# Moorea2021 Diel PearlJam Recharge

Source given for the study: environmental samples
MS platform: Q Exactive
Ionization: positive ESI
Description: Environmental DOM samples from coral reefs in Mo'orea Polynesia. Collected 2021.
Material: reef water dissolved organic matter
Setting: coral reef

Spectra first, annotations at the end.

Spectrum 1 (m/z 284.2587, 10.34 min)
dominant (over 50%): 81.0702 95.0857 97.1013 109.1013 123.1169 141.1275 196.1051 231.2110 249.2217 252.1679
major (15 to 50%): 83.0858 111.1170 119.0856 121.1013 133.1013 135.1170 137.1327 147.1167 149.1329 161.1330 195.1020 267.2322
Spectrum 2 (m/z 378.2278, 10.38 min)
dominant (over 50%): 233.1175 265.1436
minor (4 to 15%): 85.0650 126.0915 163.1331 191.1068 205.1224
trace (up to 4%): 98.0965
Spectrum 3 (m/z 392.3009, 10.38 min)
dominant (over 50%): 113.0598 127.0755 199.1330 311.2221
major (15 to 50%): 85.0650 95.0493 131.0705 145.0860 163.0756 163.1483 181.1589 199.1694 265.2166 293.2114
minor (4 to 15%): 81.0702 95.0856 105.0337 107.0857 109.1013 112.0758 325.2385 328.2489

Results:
1 (284.2587): The ion is C17H34NO2+.
2 (378.2278): Peaks explained: 265.1436 C15H21O4+, 233.1175 C14H17O3+, 85.0650 C5H9O+. Tentative composition C21H32NO5+. Estimated probability 0.78.
3 (392.3009): Main product ions: 311.2221 C18H31O4+, 199.1330 C11H19O3+, 163.1483 C12H19+, 163.0756 C10H11O2+, 127.0755 C7H11O2+, 113.0598 C6H9O2+. Ion C20H42NO6+, likely [M+NH4]+ of C20H38O6; structure open. Estimated probability 0.96.
